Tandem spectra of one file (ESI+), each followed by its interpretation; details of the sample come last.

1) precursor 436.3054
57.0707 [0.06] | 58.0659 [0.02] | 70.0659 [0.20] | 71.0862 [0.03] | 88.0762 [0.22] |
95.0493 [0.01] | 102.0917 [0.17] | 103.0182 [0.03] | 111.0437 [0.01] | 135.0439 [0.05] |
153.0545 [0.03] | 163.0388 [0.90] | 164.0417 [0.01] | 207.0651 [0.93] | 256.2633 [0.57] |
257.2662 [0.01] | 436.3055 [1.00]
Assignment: Best ion formula, uncertain: C25H42NO5+. Confidence 0.80. Energy setting: 27.5.
Fragment ions: 57.0707: C4H9+; 70.0659: C4H8N+; 88.0762: C4H10NO+; 102.0917: C5H12NO+; 135.0439: C8H7O2+; 163.0388: C9H7O3+; 207.0651: C11H11O4+; 256.2633: C16H34NO+ (loss of C9H8O4); 436.3055: C25H42NO5+ precursor

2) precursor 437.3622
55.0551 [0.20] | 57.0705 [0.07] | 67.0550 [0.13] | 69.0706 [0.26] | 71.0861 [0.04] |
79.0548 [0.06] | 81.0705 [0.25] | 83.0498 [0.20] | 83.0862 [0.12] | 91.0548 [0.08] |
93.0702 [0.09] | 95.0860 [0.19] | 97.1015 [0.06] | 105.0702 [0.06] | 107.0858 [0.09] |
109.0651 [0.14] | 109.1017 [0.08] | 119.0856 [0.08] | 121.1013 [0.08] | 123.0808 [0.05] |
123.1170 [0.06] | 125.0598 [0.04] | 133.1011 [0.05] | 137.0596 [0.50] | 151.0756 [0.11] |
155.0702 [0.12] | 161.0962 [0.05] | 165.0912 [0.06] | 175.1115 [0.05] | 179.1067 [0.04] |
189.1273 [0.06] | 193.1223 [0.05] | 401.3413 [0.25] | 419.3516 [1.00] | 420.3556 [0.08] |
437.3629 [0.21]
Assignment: Ion formula C27H49O4+; adduct and structure open. Confidence 0.99. Energy setting: 27.5.
Fragment ions: 55.0551: C4H7+; 57.0705: C4H9+; 67.0550: C5H7+; 69.0706: C5H9+; 71.0861: C5H11+; 79.0548: C6H7+; 81.0705: C6H9+; 83.0498: C5H7O+; 83.0862: C6H11+; 91.0548: C7H7+; 93.0702: C7H9+; 95.0860: C7H11+; 97.1015: C7H13+; 105.0702: C8H9+; 107.0858: C8H11+; 109.0651: C7H9O+; 109.1017: C8H13+; 119.0856: C9H11+; 121.1013: C9H13+; 123.0808: C8H11O+; 123.1170: C9H15+; 125.0598: C7H9O2+; 133.1011: C10H13+; 137.0596: C8H9O2+; 151.0756: C9H11O2+; 155.0702: C8H11O3+; 161.0962: C11H13O+; 165.0912: C10H13O2+; 175.1115: C12H15O+; 179.1067: C11H15O2+; 189.1273: C13H17O+; 193.1223: C12H17O2+; 401.3413: C27H45O2+ (loss of 2 H2O); 419.3516: C27H47O3+ (loss of H2O); 437.3629: C27H49O4+ precursor

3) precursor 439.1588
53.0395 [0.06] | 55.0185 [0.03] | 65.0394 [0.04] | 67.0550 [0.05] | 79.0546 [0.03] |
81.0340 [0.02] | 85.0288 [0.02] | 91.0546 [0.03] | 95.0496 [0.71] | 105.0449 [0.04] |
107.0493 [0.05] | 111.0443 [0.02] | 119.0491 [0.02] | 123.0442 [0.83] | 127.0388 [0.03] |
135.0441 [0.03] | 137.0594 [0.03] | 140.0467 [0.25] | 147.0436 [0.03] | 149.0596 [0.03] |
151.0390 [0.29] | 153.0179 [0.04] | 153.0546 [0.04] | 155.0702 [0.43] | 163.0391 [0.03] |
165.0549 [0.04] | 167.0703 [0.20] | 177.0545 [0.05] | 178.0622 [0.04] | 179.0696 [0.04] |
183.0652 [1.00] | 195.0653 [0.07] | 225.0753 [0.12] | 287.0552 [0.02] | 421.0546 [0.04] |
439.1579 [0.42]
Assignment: Ion C21H27O10+, likely [M+H]+ of C21H26O10; structure open. Confidence 0.96. Energy setting: 27.5.
Fragment ions: 53.0395: C4H5+; 67.0550: C5H7+; 95.0496: C6H7O+; 107.0493: C7H7O+; 123.0442: C7H7O2+; 140.0467: C7H8O3+•; 151.0390: C8H7O3+; 153.0179: C7H5O4+; 153.0546: C8H9O3+; 155.0702: C8H11O3+; 165.0549: C9H9O3+; 167.0703: C9H11O3+; 177.0545: C10H9O3+; 183.0652: C9H11O4+; 195.0653: C10H11O4+; 225.0753: C11H13O5+; 439.1579: C21H27O10+ precursor
Possible structures for C21H26O10 [M+H]+ (probability): COc1cc(C(O)C(CO)Oc2c(OC)cc(C(=O)CO)cc2OC)cc(OC)c1O (in silico) 0.19; none of these 0.81

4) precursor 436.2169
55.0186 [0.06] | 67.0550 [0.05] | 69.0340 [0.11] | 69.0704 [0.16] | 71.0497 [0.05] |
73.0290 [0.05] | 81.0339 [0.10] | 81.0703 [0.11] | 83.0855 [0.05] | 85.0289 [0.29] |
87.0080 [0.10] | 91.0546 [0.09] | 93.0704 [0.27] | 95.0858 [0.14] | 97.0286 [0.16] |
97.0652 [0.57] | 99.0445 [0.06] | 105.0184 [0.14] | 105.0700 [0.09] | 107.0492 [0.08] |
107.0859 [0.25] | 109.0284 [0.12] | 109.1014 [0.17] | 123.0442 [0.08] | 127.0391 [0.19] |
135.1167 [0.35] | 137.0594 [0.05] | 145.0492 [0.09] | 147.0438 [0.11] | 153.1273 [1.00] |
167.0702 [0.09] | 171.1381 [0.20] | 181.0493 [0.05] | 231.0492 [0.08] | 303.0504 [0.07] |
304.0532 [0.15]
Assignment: Ion C19H34NO10+, likely [M+NH4]+ of C19H30O10; structure open. Confidence 0.97. Energy setting: 27.5.
Fragment ions: 55.0186: C3H3O+; 67.0550: C5H7+; 69.0340: C4H5O+; 69.0704: C5H9+; 71.0497: C4H7O+; 73.0290: C3H5O2+; 81.0339: C5H5O+; 81.0703: C6H9+; 83.0855: C6H11+; 85.0289: C4H5O2+; 87.0080: C3H3O3+; 91.0546: C7H7+; 93.0704: C7H9+; 95.0858: C7H11+; 97.0286: C5H5O2+; 97.0652: C6H9O+; 99.0445: C5H7O2+; 105.0184: C3H5O4+; 105.0700: C8H9+; 107.0492: C7H7O+; 107.0859: C8H11+; 109.0284: C6H5O2+; 109.1014: C8H13+; 123.0442: C7H7O2+; 127.0391: C6H7O3+; 135.1167: C10H15+; 137.0594: C8H9O2+; 145.0492: C6H9O4+; 147.0438: C9H7O2+; 153.1273: C10H17O+; 167.0702: C9H11O3+; 171.1381: C10H19O2+; 181.0493: C9H9O4+; 231.0492: C9H11O7+
Possible structures for C19H30O10 [M+NH4]+ (probability): CC(C)C1=C(OC2OC(COC(=O)CC(=O)O)C(O)C(O)C2O)CC(C)(O)CC1 0.08; CC(C)C1=CC(OC2OC(COC(=O)CC(=O)O)C(O)C(O)C2O)C(C)(O)CC1 0.07; none of these 0.85

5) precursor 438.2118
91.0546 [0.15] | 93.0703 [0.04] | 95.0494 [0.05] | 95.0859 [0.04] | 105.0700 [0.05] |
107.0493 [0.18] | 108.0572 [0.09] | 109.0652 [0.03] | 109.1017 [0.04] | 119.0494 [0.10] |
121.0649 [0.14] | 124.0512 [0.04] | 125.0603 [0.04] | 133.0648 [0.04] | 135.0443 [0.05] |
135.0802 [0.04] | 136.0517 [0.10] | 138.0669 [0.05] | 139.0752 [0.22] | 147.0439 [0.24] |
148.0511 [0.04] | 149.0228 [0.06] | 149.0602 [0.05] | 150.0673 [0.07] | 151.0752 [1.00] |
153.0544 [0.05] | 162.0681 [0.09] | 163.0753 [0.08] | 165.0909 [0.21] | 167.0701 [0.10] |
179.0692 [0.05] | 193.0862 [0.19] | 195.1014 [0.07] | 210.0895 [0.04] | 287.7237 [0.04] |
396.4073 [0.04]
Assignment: Ion C22H32NO8+, likely [M+NH4]+ of C22H28O8; structure open. Confidence 0.98. Energy setting: 27.5.
Fragment ions: 91.0546: C7H7+; 95.0494: C6H7O+; 105.0700: C8H9+; 107.0493: C7H7O+; 119.0494: C8H7O+; 121.0649: C8H9O+; 135.0443: C8H7O2+; 135.0802: C9H11O+; 136.0517: C8H8O2+•; 139.0752: C8H11O2+; 147.0439: C9H7O2+; 149.0228: C8H5O3+; 149.0602: C9H9O2+; 151.0752: C9H11O2+; 153.0544: C8H9O3+; 163.0753: C10H11O2+; 165.0909: C10H13O2+; 167.0701: C9H11O3+; 193.0862: C11H13O3+; 195.1014: C11H15O3+

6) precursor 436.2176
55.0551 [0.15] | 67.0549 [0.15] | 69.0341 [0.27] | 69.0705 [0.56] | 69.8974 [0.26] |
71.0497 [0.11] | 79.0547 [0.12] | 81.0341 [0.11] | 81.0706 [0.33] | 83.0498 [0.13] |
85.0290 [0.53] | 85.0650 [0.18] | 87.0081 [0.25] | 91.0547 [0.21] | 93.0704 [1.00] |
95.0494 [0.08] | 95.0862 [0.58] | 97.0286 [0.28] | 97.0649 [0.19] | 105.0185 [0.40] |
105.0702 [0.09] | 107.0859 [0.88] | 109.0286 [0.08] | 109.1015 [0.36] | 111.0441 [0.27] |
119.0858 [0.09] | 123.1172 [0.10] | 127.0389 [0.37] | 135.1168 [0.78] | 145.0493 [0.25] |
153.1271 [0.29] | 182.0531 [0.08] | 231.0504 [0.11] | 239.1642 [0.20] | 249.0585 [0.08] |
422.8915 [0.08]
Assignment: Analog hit: 2-[(2E)-4-hydroxy-3,7-dimethylocta-2,6-dienoxy]-6-(hydroxymethyl)oxane-3,4,5-triol | CC(C)=CCC(O)C(C)=CCOC1OC(CO)C(O)C(O)C1O | [M+NH4]+ | delta +86.0004 | +C3H2O3. Likely C19H30O10, observed as [M+NH4]+. The formula is firmer than the structure. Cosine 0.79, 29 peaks. Energy setting: 27.5.
Fragment ions: 55.0551: C4H7+; 67.0549: C5H7+; 69.0341: C4H5O+; 69.0705: C5H9+; 71.0497: C4H7O+; 79.0547: C6H7+; 81.0341: C5H5O+; 81.0706: C6H9+; 83.0498: C5H7O+; 85.0290: C4H5O2+; 85.0650: C5H9O+; 91.0547: C7H7+; 93.0704: C7H9+; 95.0494: C6H7O+; 95.0862: C7H11+; 97.0286: C5H5O2+; 97.0649: C6H9O+; 105.0702: C8H9+; 107.0859: C8H11+; 109.0286: C6H5O2+; 109.1015: C8H13+; 119.0858: C9H11+; 123.1172: C9H15+; 127.0389: C6H7O3+; 135.1168: C10H15+; 145.0493: C6H9O4+; 153.1271: C10H17O+; 231.0504: C9H11O7+

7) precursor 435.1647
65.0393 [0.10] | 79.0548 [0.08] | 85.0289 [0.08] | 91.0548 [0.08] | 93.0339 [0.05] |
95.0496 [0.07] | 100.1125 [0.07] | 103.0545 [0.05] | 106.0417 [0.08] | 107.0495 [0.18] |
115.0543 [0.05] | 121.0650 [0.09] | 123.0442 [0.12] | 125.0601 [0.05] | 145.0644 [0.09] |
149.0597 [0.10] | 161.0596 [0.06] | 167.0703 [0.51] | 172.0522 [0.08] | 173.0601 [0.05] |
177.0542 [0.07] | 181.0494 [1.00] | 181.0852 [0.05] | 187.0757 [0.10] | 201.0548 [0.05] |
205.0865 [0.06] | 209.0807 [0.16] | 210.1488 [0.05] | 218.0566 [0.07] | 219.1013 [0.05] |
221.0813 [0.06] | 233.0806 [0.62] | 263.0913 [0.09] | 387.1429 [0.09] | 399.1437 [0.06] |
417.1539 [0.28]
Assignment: Ion C22H27O9+, likely [M+H]+ of C22H26O9; structure open. Class: Furanoid lignans. Confidence 0.97. Energy setting: 27.5.
Fragment ions: 65.0393: C5H5+; 79.0548: C6H7+; 85.0289: C4H5O2+; 91.0548: C7H7+; 93.0339: C6H5O+; 95.0496: C6H7O+; 103.0545: C8H7+; 107.0495: C7H7O+; 115.0543: C9H7+; 121.0650: C8H9O+; 123.0442: C7H7O2+; 125.0601: C7H9O2+; 145.0644: C10H9O+; 149.0597: C9H9O2+; 161.0596: C10H9O2+; 167.0703: C9H11O3+; 173.0601: C11H9O2+; 177.0542: C10H9O3+; 181.0494: C9H9O4+; 181.0852: C10H13O3+; 187.0757: C12H11O2+; 201.0548: C12H9O3+; 205.0865: C12H13O3+; 209.0807: C11H13O4+; 219.1013: C13H15O3+; 221.0813: C12H13O4+; 233.0806: C13H13O4+; 263.0913: C14H15O5+ (loss of C8H12O4); 387.1429: C21H23O7+ (loss of CH4O2); 399.1437: C22H23O7+ (loss of 2 H2O); 417.1539: C22H25O8+ (loss of H2O)
Possible structures for C22H26O9 [M+H]+ (probability): Ciwujiatone, COc1cc(C(=O)C2COC(c3cc(OC)c(O)c(OC)c3)C2CO)cc(OC)c1O 0.45; none of these 0.55

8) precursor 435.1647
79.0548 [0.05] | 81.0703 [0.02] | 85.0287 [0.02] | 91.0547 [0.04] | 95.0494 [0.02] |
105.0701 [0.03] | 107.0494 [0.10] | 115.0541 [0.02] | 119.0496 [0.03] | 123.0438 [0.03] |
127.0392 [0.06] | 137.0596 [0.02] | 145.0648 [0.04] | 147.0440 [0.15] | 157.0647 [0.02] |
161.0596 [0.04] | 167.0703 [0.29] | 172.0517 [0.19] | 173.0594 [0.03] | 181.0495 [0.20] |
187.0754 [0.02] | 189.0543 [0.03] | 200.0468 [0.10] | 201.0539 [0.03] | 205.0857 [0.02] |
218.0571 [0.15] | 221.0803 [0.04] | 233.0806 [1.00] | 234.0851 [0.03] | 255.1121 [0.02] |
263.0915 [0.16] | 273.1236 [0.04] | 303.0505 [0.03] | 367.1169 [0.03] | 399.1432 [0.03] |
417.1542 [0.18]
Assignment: Ion C22H27O9+, likely [M+H]+ of C22H26O9; structure open. Class: Furanoid lignans. Confidence 0.96. Energy setting: 27.5.
Fragment ions: 79.0548: C6H7+; 107.0494: C7H7O+; 127.0392: C6H7O3+; 145.0648: C10H9O+; 147.0440: C9H7O2+; 161.0596: C10H9O2+; 167.0703: C9H11O3+; 172.0517: C11H8O2+•; 181.0495: C9H9O4+; 218.0571: C12H10O4+•; 233.0806: C13H13O4+; 263.0915: C14H15O5+ (loss of C8H12O4); 417.1542: C22H25O8+ (loss of H2O)
Possible structures for C22H26O9 [M+H]+ (probability): Ciwujiatone, COc1cc(C(=O)C2COC(c3cc(OC)c(O)c(OC)c3)C2CO)cc(OC)c1O 0.45; none of these 0.55

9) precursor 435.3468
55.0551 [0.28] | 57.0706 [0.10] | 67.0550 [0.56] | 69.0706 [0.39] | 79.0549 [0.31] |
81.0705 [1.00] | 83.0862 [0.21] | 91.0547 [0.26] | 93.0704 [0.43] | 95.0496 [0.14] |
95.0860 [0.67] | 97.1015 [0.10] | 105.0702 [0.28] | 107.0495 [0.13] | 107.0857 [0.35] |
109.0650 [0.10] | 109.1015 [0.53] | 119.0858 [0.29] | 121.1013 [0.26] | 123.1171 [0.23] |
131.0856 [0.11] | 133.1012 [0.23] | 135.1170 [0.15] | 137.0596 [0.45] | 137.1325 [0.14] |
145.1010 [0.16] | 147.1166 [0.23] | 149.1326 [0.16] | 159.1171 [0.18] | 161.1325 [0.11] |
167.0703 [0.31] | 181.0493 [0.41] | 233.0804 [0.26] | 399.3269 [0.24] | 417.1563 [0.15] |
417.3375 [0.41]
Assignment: Ion formula C27H47O4+; adduct and structure open. Confidence 0.97. Energy setting: 27.5.
Fragment ions: 55.0551: C4H7+; 57.0706: C4H9+; 67.0550: C5H7+; 69.0706: C5H9+; 79.0549: C6H7+; 81.0705: C6H9+; 83.0862: C6H11+; 91.0547: C7H7+; 93.0704: C7H9+; 95.0496: C6H7O+; 95.0860: C7H11+; 97.1015: C7H13+; 105.0702: C8H9+; 107.0495: C7H7O+; 107.0857: C8H11+; 109.0650: C7H9O+; 109.1015: C8H13+; 119.0858: C9H11+; 121.1013: C9H13+; 123.1171: C9H15+; 131.0856: C10H11+; 133.1012: C10H13+; 135.1170: C10H15+; 137.0596: C8H9O2+; 137.1325: C10H17+; 145.1010: C11H13+; 147.1166: C11H15+; 149.1326: C11H17+; 159.1171: C12H15+; 161.1325: C12H17+; 167.0703: C9H11O3+; 181.0493: C9H9O4+; 399.3269: C27H43O2+ (loss of 2 H2O); 417.3375: C27H45O3+ (loss of H2O)

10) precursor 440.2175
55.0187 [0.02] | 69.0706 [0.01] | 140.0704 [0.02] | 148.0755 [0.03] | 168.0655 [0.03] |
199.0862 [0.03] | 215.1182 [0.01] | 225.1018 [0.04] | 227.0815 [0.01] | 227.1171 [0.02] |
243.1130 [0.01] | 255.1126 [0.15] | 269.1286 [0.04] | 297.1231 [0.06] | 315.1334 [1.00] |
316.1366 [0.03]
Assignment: Best ion formula, uncertain: C24H30N3O5+. Confidence 0.69. Energy setting: 27.5.
Fragment ions: 255.1126: C15H15N2O2+ (loss of C9H15NO3); 297.1231: C17H17N2O3+ (loss of C7H13NO2); 315.1334: C17H19N2O4+ (loss of C7H11NO)

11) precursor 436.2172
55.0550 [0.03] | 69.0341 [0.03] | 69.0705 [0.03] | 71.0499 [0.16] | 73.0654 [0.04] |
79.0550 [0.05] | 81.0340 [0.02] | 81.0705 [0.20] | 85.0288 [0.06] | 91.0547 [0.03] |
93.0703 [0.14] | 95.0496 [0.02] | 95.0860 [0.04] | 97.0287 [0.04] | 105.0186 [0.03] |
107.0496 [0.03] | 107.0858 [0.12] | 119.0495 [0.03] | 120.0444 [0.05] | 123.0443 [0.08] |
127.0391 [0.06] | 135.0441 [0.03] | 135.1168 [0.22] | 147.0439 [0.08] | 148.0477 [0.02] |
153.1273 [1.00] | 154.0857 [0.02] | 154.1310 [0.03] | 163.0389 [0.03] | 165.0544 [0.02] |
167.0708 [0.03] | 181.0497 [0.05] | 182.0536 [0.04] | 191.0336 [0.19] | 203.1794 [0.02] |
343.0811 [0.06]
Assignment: Ion C19H34NO10+, likely [M+NH4]+ of C19H30O10; structure open. Confidence 0.96. Energy setting: 27.5.
Fragment ions: 71.0499: C4H7O+; 79.0550: C6H7+; 81.0705: C6H9+; 85.0288: C4H5O2+; 93.0703: C7H9+; 97.0287: C5H5O2+; 107.0858: C8H11+; 123.0443: C7H7O2+; 127.0391: C6H7O3+; 135.1168: C10H15+; 147.0439: C9H7O2+; 153.1273: C10H17O+; 181.0497: C9H9O4+; 191.0336: C10H7O4+

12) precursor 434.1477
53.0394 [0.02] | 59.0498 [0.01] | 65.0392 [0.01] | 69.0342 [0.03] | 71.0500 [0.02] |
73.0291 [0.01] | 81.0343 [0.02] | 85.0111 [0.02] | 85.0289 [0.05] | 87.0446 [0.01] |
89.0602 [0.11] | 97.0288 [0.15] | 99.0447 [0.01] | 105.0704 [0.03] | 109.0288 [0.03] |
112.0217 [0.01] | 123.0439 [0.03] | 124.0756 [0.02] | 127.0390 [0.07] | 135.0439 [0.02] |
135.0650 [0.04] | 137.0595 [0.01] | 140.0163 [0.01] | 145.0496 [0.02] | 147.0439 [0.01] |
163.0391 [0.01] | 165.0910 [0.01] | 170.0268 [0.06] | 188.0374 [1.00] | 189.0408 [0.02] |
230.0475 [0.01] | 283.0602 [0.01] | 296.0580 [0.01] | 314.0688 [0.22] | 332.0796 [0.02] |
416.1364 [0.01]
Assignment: Level 4: C18H28NO9S+. Energy setting: 27.5.
Fragment ions: 85.0289: C4H5O2+; 89.0602: C4H9O2+; 97.0288: C5H5O2+; 127.0390: C6H7O3+; 170.0268: C7H8NO2S+; 188.0374: C7H10NO3S+; 314.0688: C13H16NO6S+ (loss of C5H12O3)

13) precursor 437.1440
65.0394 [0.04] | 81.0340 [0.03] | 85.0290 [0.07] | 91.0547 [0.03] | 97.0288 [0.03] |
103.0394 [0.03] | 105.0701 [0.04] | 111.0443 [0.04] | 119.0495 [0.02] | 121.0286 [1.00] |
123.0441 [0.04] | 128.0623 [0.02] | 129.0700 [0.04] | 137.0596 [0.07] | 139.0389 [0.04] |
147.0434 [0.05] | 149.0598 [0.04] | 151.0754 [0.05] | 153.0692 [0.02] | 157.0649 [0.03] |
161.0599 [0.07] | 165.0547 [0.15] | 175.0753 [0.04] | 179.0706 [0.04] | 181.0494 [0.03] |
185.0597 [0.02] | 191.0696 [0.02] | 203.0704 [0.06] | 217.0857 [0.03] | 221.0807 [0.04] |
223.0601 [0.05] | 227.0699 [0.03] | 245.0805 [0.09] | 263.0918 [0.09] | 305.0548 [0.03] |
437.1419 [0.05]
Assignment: Ion formula C21H25O10+; adduct and structure open. Confidence 1.00. Energy setting: 27.5.
Fragment ions: 85.0290: C4H5O2+; 121.0286: C7H5O2+; 123.0441: C7H7O2+; 137.0596: C8H9O2+; 147.0434: C9H7O2+; 151.0754: C9H11O2+; 161.0599: C10H9O2+; 165.0547: C9H9O3+; 179.0706: C10H11O3+; 203.0704: C12H11O3+; 223.0601: C11H11O5+; 245.0805: C14H13O4+ (loss of C7H12O6); 263.0918: C14H15O5+ (loss of C7H10O5); 437.1419: C21H25O10+ precursor

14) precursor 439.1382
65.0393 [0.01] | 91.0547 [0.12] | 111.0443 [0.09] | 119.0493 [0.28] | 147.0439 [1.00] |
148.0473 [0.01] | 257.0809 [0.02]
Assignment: Ion formula C24H23O8+; adduct and structure open. Class: Cinnamic acids and derivatives. Confidence 0.98. Energy setting: 27.5.
Fragment ions: 91.0547: C7H7+; 111.0443: C6H7O2+; 119.0493: C8H7O+; 147.0439: C9H7O2+

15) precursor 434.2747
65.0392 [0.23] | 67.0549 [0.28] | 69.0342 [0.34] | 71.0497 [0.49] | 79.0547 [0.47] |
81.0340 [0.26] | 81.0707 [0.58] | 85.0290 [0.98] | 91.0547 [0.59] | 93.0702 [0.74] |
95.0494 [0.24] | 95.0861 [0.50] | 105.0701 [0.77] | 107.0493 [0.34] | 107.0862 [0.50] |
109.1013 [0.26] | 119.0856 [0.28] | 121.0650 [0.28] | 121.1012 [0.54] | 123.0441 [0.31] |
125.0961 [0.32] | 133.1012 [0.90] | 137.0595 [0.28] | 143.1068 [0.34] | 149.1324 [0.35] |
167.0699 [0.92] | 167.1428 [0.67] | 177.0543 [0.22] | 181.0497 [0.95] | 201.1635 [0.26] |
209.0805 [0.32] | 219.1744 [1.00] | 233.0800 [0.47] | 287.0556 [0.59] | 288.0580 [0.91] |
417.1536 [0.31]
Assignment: Ion C21H40NO8+, likely [M+NH4]+ of C21H36O8; structure open. Confidence 0.98. Energy setting: 27.5.
Fragment ions: 65.0392: C5H5+; 67.0549: C5H7+; 69.0342: C4H5O+; 71.0497: C4H7O+; 79.0547: C6H7+; 81.0340: C5H5O+; 81.0707: C6H9+; 85.0290: C4H5O2+; 91.0547: C7H7+; 93.0702: C7H9+; 95.0494: C6H7O+; 95.0861: C7H11+; 105.0701: C8H9+; 107.0493: C7H7O+; 107.0862: C8H11+; 109.1013: C8H13+; 119.0856: C9H11+; 121.0650: C8H9O+; 121.1012: C9H13+; 123.0441: C7H7O2+; 125.0961: C8H13O+; 133.1012: C10H13+; 137.0595: C8H9O2+; 143.1068: C8H15O2+; 149.1324: C11H17+; 167.0699: C9H11O3+; 167.1428: C11H19O+; 177.0543: C10H9O3+; 181.0497: C9H9O4+; 201.1635: C15H21+; 209.0805: C11H13O4+; 219.1744: C15H23O+

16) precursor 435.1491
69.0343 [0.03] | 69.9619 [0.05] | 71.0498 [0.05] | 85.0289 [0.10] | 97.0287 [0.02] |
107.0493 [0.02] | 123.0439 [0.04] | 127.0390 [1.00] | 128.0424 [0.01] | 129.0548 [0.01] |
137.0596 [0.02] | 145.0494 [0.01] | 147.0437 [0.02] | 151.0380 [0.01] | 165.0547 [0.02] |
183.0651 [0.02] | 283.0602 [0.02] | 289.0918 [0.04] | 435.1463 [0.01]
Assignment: Ion C18H27O12+, likely [M+H]+ of C18H26O12; structure open. Class: Organooxygen compounds. Confidence 0.98. Energy setting: 27.5.
Fragment ions: 71.0498: C4H7O+; 85.0289: C4H5O2+; 127.0390: C6H7O3+; 435.1463: C18H27O12+ precursor
Possible structures for C18H26O12 [M+H]+ (probability): Cc1occc(=O)c1OC1OC(COC2OC(C)C(O)C(O)C2O)C(O)C(O)C1O (in silico) 0.10; none of these 0.90

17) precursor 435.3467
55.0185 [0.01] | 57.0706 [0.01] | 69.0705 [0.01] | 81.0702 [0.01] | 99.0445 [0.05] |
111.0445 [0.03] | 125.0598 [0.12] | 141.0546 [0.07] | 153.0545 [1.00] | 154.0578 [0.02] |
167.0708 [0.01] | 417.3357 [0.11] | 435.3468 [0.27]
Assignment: Ion formula C27H47O4+; adduct and structure open. Confidence 1.00. Energy setting: 27.5.
Fragment ions: 99.0445: C5H7O2+; 125.0598: C7H9O2+; 141.0546: C7H9O3+; 153.0545: C8H9O3+; 417.3357: C27H45O3+ (loss of H2O); 435.3468: C27H47O4+ precursor

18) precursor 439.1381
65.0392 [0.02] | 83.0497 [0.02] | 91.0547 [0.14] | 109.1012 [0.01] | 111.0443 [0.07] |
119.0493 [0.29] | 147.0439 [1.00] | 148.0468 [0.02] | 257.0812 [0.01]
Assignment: Ion formula C24H23O8+; adduct and structure open. Class: Cinnamic acids and derivatives. Confidence 0.98. Energy setting: 27.5.
Fragment ions: 91.0547: C7H7+; 111.0443: C6H7O2+; 119.0493: C8H7O+; 147.0439: C9H7O2+

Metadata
Source given for the study: Cinnamomum camphora
Acquired on: Q Exactive
Project: Reference metabolome of Cinnamomum camphora, several tissues, redundant spectra removed
